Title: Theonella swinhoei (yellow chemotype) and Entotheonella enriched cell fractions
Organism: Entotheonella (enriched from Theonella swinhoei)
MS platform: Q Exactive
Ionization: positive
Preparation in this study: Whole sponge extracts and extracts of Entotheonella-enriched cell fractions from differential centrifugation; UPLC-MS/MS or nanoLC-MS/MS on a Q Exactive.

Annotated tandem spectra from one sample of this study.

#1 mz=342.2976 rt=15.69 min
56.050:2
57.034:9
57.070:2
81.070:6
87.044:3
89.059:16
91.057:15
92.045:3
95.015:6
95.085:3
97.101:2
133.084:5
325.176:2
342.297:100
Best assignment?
The ion is C20H40NO3+. (p = 0.95).
Annotated peaks: 56.050 = C3H6N+ | 57.034 = C3H5O+ | 57.070 = C4H9+ | 81.070 = C6H9+ | 87.044 = C4H7O2+ | 95.085 = C7H11+ | 97.101 = C7H13+ | 342.297 = precursor

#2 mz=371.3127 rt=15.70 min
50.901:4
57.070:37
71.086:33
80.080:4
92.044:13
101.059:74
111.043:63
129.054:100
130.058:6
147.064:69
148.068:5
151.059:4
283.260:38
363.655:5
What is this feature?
Formula C22H42O4, ion [M+H]+. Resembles Di(2-ethylhexyl) adipate (CCCCC(CC)COC(=O)CCCCC(=O)OCC(CC)CCCC) but not peak for peak; possibly an isomer. Compound class: Lipids and lipid-like molecules / Fatty Acyls.
Annotated peaks: 57.070 = C4H9+ | 71.086 = C5H11+ | 101.059 = C5H9O2+ | 111.043 = C6H7O2+ | 129.054 = C6H9O3+ | 147.064 = C6H11O4+

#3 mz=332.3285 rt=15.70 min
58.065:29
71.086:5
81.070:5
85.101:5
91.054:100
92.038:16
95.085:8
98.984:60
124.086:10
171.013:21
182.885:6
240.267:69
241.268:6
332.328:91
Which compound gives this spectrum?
Benzyl-dimethyl-tetradecylammonium, CCCCCCCCCCCCCC[N+](C)(C)Cc1ccccc1 or a close isomer (C23H42N, [M]+). Class: Benzene and substituted derivatives. (p = 0.94).
Ranked candidates for C23H42N [M]+: Benzyl-dimethyl-tetradecylammonium, CCCCCCCCCCCCCC[N+](C)(C)Cc1ccccc1 94% | something else 6%
Annotated peaks: 58.065 = C3H8N+ | 71.086 = C5H11+ | 81.070 = C6H9+ | 85.101 = C6H13+ | 91.054 = C7H7+ | 95.085 = C7H11+ | 240.267 = C16H34N+ | 332.328 = precursor

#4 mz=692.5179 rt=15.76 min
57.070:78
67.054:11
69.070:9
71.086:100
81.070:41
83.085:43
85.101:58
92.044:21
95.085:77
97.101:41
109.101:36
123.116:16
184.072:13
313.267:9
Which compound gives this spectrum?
The ion is C37H75NO8P+. Class: Glycerophospholipids. (p = 1.00).
Annotated peaks: 57.070 = C4H9+ | 67.054 = C5H7+ | 69.070 = C5H9+ | 71.086 = C5H11+ | 81.070 = C6H9+ | 83.085 = C6H11+ | 85.101 = C6H13+ | 95.085 = C7H11+ | 97.101 = C7H13+ | 109.101 = C8H13+ | 123.116 = C9H15+ | 184.072 = C5H15NO4P+

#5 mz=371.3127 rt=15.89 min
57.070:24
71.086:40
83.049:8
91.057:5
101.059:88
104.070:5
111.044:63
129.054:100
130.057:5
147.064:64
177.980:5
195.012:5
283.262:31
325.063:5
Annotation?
Level 2: Di(2-ethylhexyl) adipate | C22H42O4 | [M+H]+ | CCCCC(CC)COC(=O)CCCCC(=O)OCC(CC)CCCC. Class: Lipids and lipid-like molecules / Fatty Acyls.
Annotated peaks: 57.070 = C4H9+ (piece *CCCC) | 71.086 = C5H11+ | 83.049 = C5H7O+ | 101.059 = C5H9O2+ | 111.044 = C6H7O2+ | 129.054 = C6H9O3+ | 147.064 = C6H11O4+

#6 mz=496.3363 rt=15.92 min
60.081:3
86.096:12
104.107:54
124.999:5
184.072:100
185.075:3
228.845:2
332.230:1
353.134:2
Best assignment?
lysophosphatidylcholine; LPC 16:0; C24H50NO7P; [M+H]+.
Annotated peaks: 86.096 = C5H12N+ | 104.107 = C5H14NO+ | 124.999 = C2H6O4P+ | 184.072 = C5H15NO4P+

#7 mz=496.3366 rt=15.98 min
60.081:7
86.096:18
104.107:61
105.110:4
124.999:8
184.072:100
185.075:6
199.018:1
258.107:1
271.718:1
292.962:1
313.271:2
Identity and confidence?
lysophosphatidylcholine; LPC 16:0; C24H50NO7P; [M+H]+.
Annotated peaks: 60.081 = C3H10N+ | 86.096 = C5H12N+ | 104.107 = C5H14NO+ | 124.999 = C2H6O4P+ | 184.072 = C5H15NO4P+

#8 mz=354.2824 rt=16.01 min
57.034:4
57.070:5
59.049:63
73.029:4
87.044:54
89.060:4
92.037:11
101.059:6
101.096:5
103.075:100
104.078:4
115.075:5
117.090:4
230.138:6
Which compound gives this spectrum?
C17H40NO6+; most likely C17H36O6 as [M+NH4]+. No structure assigned. Class: Organooxygen compounds. (p = 0.91).
Ranked candidates for C17H36O6 [M+NH4]+: CCCCOCCOCCOCOCCOCCOCCCC 42% | something else 58%
Annotated peaks: 57.034 = C3H5O+ | 57.070 = C4H9+ | 59.049 = C3H7O+ | 73.029 = C3H5O2+ | 87.044 = C4H7O2+ | 101.059 = C5H9O2+ | 101.096 = C6H13O+ | 103.075 = C5H11O2+ | 115.075 = C6H11O2+

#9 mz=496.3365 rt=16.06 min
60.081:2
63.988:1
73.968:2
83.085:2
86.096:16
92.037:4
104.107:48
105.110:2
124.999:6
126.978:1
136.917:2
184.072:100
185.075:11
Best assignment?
[M+H]+ of LPC 16:0, C24H50NO7P (rule-based lipid annotation). The spectrum gives chain length, not branching or attachment site.
Annotated peaks: 86.096 = C5H12N+ | 104.107 = C5H14NO+ | 124.999 = C2H6O4P+ | 184.072 = C5H15NO4P+

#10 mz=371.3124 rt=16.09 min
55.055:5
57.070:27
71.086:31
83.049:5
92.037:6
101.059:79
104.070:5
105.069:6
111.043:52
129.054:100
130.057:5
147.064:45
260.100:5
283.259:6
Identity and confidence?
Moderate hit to Di(2-ethylhexyl) adipate, CCCCC(CC)COC(=O)CCCCC(=O)OCC(CC)CCCC; C22H42O4 as [M+H]+. The formula is firmer than the structure. (Fatty Acyls).
Annotated peaks: 55.055 = C4H7+ | 57.070 = C4H9+ | 71.086 = C5H11+ | 83.049 = C5H7O+ | 101.059 = C5H9O2+ | 111.043 = C6H7O2+ | 129.054 = C6H9O3+ | 147.064 = C6H11O4+

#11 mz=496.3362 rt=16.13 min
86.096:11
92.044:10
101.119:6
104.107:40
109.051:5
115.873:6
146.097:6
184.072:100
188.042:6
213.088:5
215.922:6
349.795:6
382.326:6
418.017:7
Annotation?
lysophosphatidylcholine; LPC 16:0; C24H50NO7P; [M+H]+.
Annotated peaks: 86.096 = C5H12N+ | 104.107 = C5H14NO+ | 184.072 = C5H15NO4P+ | 213.088 = C7H18O5P+

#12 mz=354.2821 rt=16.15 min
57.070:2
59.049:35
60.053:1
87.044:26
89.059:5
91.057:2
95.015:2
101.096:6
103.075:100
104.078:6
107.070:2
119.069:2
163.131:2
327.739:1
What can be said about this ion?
C17H40NO6+; most likely C17H36O6 as [M+NH4]+. No structure assigned. Class: Organooxygen compounds. (p = 0.94).
Ranked candidates for C17H36O6 [M+NH4]+: CCCCOCCOCCOCOCCOCCOCCCC 42% | something else 58%
Annotated peaks: 59.049 = C3H7O+ | 87.044 = C4H7O2+ | 89.059 = C4H9O2+ | 101.096 = C6H13O+ | 103.075 = C5H11O2+

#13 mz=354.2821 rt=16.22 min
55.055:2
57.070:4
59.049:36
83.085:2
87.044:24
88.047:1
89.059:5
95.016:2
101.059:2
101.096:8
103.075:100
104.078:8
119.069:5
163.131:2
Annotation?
C17H40NO6+; most likely C17H36O6 as [M+NH4]+. No structure assigned. Class: Organooxygen compounds. (p = 0.95).
Ranked candidates for C17H36O6 [M+NH4]+: CCCCOCCOCCOCOCCOCCOCCCC 42% | something else 58%
Annotated peaks: 59.049 = C3H7O+ | 87.044 = C4H7O2+ | 89.059 = C4H9O2+ | 101.096 = C6H13O+ | 103.075 = C5H11O2+ | 119.069 = C5H11O3+

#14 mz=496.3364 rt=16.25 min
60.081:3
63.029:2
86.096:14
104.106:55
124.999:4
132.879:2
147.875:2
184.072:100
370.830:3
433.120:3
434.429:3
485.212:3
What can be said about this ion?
Level 3: LPC 16:0 | C24H50NO7P | [M+H]+.
Annotated peaks: 86.096 = C5H12N+ | 104.106 = C5H14NO+ | 124.999 = C2H6O4P+ | 184.072 = C5H15NO4P+

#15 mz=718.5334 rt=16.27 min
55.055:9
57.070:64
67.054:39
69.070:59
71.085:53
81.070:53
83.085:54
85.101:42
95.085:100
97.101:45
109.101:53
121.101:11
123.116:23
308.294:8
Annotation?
The ion is C39H77NO8P+. Class: Glycerophospholipids. (p = 0.99).
Annotated peaks: 55.055 = C4H7+ | 57.070 = C4H9+ | 67.054 = C5H7+ | 69.070 = C5H9+ | 71.085 = C5H11+ | 81.070 = C6H9+ | 83.085 = C6H11+ | 85.101 = C6H13+ | 95.085 = C7H11+ | 97.101 = C7H13+ | 109.101 = C8H13+ | 121.101 = C9H13+ | 123.116 = C9H15+ | 308.294 = C20H38NO+

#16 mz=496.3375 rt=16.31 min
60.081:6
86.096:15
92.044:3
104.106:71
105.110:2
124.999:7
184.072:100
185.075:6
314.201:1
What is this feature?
[M+H]+ of LPC 16:0, C24H50NO7P (rule-based lipid annotation).
Annotated peaks: 60.081 = C3H10N+ | 86.096 = C5H12N+ | 104.106 = C5H14NO+ | 124.999 = C2H6O4P+ | 184.072 = C5H15NO4P+

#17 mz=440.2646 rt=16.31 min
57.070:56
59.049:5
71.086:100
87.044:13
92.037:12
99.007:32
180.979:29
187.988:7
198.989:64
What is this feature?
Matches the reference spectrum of Docusate. Formula C20H38O7S, ion [M+NH4]+, structure CCCCC(CC)COC(=O)CC(C(=O)OCC(CC)CCCC)S(=O)(=O)O. (Lipids and lipid-like molecules / Fatty Acyls).
Annotated peaks: 57.070 = C4H9+ (piece *CCCC) | 71.086 = C5H11+ | 99.007 = C4H3O3+ | 180.979 = C4H5O6S+ | 198.989 = C4H7O7S+

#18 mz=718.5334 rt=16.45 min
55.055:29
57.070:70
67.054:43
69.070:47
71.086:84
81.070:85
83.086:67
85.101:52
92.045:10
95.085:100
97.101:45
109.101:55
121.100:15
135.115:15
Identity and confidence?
The ion is C39H77NO8P+. Class: Glycerophospholipids. (p = 0.99).
Annotated peaks: 55.055 = C4H7+ | 57.070 = C4H9+ | 67.054 = C5H7+ | 69.070 = C5H9+ | 71.086 = C5H11+ | 81.070 = C6H9+ | 83.086 = C6H11+ | 85.101 = C6H13+ | 95.085 = C7H11+ | 97.101 = C7H13+ | 109.101 = C8H13+ | 121.100 = C9H13+ | 135.115 = C10H15+

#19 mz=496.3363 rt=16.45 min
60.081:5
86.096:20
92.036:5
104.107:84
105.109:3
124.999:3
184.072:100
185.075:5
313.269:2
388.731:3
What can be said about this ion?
lysophosphatidylcholine; LPC 16:0; C24H50NO7P; [M+H]+.
Annotated peaks: 60.081 = C3H10N+ | 86.096 = C5H12N+ | 104.107 = C5H14NO+ | 184.072 = C5H15NO4P+

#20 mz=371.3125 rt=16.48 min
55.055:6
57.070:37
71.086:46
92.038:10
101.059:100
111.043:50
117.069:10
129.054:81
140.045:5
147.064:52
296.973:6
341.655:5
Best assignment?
[M+H]+, C22H42O4, CCCCC(CC)COC(=O)CCCCC(=O)OCC(CC)CCCC, Di(2-ethylhexyl) adipate [level 2]. Compound class: Lipids and lipid-like molecules > Fatty Acyls.
Annotated peaks: 57.070 = C4H9+ (piece *CCCC) | 71.086 = C5H11+ | 101.059 = C5H9O2+ | 111.043 = C6H7O2+ | 129.054 = C6H9O3+ | 147.064 = C6H11O4+

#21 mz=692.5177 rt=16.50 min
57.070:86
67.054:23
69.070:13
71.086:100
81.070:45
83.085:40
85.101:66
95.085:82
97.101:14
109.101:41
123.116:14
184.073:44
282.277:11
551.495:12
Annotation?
The ion is C37H75NO8P+. Class: Glycerophospholipids. (p = 1.00).
Annotated peaks: 57.070 = C4H9+ | 67.054 = C5H7+ | 69.070 = C5H9+ | 71.086 = C5H11+ | 81.070 = C6H9+ | 83.085 = C6H11+ | 85.101 = C6H13+ | 95.085 = C7H11+ | 97.101 = C7H13+ | 109.101 = C8H13+ | 123.116 = C9H15+ | 184.073 = C5H15NO4P+ | 282.277 = C18H36NO+

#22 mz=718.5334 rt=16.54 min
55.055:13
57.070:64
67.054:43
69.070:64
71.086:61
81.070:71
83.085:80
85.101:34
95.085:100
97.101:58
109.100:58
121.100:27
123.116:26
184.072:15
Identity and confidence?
Lipid PE 34:1 (C39H76NO8P, [M+H]+); chains and positions are not fixed. (p = 0.96).
Annotated peaks: 55.055 = C4H7+ | 57.070 = C4H9+ | 67.054 = C5H7+ | 69.070 = C5H9+ | 71.086 = C5H11+ | 81.070 = C6H9+ | 83.085 = C6H11+ | 85.101 = C6H13+ | 95.085 = C7H11+ | 97.101 = C7H13+ | 109.100 = C8H13+ | 121.100 = C9H13+ | 123.116 = C9H15+ | 184.072 = C5H15NO4P+

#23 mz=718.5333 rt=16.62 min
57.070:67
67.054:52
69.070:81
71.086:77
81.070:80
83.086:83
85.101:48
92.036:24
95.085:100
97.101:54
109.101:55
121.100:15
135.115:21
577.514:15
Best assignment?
The ion is C39H77NO8P+. Class: Glycerophospholipids. (p = 0.99).
Annotated peaks: 57.070 = C4H9+ | 67.054 = C5H7+ | 69.070 = C5H9+ | 71.086 = C5H11+ | 81.070 = C6H9+ | 83.086 = C6H11+ | 85.101 = C6H13+ | 95.085 = C7H11+ | 97.101 = C7H13+ | 109.101 = C8H13+ | 121.100 = C9H13+ | 135.115 = C10H15+ | 577.514 = C37H69O4+

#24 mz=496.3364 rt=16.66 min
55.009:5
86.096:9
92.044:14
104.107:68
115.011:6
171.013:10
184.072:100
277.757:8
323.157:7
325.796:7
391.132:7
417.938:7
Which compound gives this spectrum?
lysophosphatidylcholine; LPC 16:0; C24H50NO7P; [M+H]+.
Annotated peaks: 86.096 = C5H12N+ | 104.107 = C5H14NO+ | 184.072 = C5H15NO4P+

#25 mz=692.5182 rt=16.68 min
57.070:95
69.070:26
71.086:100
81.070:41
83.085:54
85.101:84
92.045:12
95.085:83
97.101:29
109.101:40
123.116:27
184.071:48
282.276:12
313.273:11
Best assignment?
The ion is C37H75NO8P+. Class: Glycerophospholipids. (p = 1.00).
Annotated peaks: 57.070 = C4H9+ | 69.070 = C5H9+ | 71.086 = C5H11+ | 81.070 = C6H9+ | 83.085 = C6H11+ | 85.101 = C6H13+ | 95.085 = C7H11+ | 97.101 = C7H13+ | 109.101 = C8H13+ | 123.116 = C9H15+ | 184.071 = C5H15NO4P+ | 313.273 = C22H35N+•

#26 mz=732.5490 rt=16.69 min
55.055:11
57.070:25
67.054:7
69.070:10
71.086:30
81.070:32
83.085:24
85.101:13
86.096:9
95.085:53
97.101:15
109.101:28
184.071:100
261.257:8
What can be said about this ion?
Lipid: PC 32:1 (C40H78NO8P, [M+H]+).
Annotated peaks: 55.055 = C4H7+ | 57.070 = C4H9+ | 67.054 = C5H7+ | 69.070 = C5H9+ | 71.086 = C5H11+ | 81.070 = C6H9+ | 83.085 = C6H11+ | 85.101 = C6H13+ | 86.096 = C5H12N+ | 95.085 = C7H11+ | 97.101 = C7H13+ | 109.101 = C8H13+ | 184.071 = C5H15NO4P+ | 261.257 = C19H33+

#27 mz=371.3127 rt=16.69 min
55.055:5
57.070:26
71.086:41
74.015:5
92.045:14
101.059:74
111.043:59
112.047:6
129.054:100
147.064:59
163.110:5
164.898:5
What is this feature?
[M+H]+ of Di(2-ethylhexyl) adipate (C22H42O4); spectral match. CCCCC(CC)COC(=O)CCCCC(=O)OCC(CC)CCCC. (Lipids and lipid-like molecules > Fatty Acyls).
Annotated peaks: 55.055 = C4H7+ | 57.070 = C4H9+ (piece *CCCC) | 71.086 = C5H11+ | 101.059 = C5H9O2+ | 111.043 = C6H7O2+ | 129.054 = C6H9O3+ | 147.064 = C6H11O4+

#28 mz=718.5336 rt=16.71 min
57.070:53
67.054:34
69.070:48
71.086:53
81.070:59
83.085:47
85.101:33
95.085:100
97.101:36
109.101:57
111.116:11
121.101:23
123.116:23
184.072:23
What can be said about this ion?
Lipid PE 34:1 (C39H76NO8P, [M+H]+); chains and positions are not fixed. (p = 0.96).
Annotated peaks: 57.070 = C4H9+ | 67.054 = C5H7+ | 69.070 = C5H9+ | 71.086 = C5H11+ | 81.070 = C6H9+ | 83.085 = C6H11+ | 85.101 = C6H13+ | 95.085 = C7H11+ | 97.101 = C7H13+ | 109.101 = C8H13+ | 111.116 = C8H15+ | 121.101 = C9H13+ | 123.116 = C9H15+ | 184.072 = C5H15NO4P+

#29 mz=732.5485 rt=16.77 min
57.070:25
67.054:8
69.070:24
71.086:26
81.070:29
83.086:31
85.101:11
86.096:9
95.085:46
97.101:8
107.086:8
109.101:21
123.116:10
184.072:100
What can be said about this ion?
Level 3: PC 32:1 | C40H78NO8P | [M+H]+.
Annotated peaks: 57.070 = C4H9+ | 67.054 = C5H7+ | 69.070 = C5H9+ | 71.086 = C5H11+ | 81.070 = C6H9+ | 83.086 = C6H11+ | 85.101 = C6H13+ | 86.096 = C5H12N+ | 95.085 = C7H11+ | 97.101 = C7H13+ | 107.086 = C8H11+ | 109.101 = C8H13+ | 123.116 = C9H15+ | 184.072 = C5H15NO4P+

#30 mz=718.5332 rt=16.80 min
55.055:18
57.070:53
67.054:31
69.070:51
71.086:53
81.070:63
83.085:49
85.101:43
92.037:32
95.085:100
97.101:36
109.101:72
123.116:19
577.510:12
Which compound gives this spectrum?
The ion is C39H77NO8P+. Class: Glycerophospholipids. (p = 0.99).
Annotated peaks: 55.055 = C4H7+ | 57.070 = C4H9+ | 67.054 = C5H7+ | 69.070 = C5H9+ | 71.086 = C5H11+ | 81.070 = C6H9+ | 83.085 = C6H11+ | 85.101 = C6H13+ | 95.085 = C7H11+ | 97.101 = C7H13+ | 109.101 = C8H13+ | 123.116 = C9H15+

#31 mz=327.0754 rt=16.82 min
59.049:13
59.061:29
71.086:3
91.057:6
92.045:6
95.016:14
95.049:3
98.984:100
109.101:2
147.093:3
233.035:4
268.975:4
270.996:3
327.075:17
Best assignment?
No confident match or formula.

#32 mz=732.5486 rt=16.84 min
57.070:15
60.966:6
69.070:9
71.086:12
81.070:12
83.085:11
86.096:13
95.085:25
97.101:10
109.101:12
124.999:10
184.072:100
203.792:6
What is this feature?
Level 3: PC 32:1 | C40H78NO8P | [M+H]+.
Annotated peaks: 57.070 = C4H9+ | 69.070 = C5H9+ | 71.086 = C5H11+ | 81.070 = C6H9+ | 83.085 = C6H11+ | 86.096 = C5H12N+ | 95.085 = C7H11+ | 97.101 = C7H13+ | 109.101 = C8H13+ | 124.999 = C2H6O4P+ | 184.072 = C5H15NO4P+

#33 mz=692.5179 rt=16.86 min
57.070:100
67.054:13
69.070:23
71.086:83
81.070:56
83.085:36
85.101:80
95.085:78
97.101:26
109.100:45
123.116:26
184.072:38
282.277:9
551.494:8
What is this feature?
The ion is C37H75NO8P+. Class: Glycerophospholipids. (p = 1.00).
Annotated peaks: 57.070 = C4H9+ | 67.054 = C5H7+ | 69.070 = C5H9+ | 71.086 = C5H11+ | 81.070 = C6H9+ | 83.085 = C6H11+ | 85.101 = C6H13+ | 95.085 = C7H11+ | 97.101 = C7H13+ | 109.100 = C8H13+ | 123.116 = C9H15+ | 184.072 = C5H15NO4P+ | 282.277 = C18H36NO+
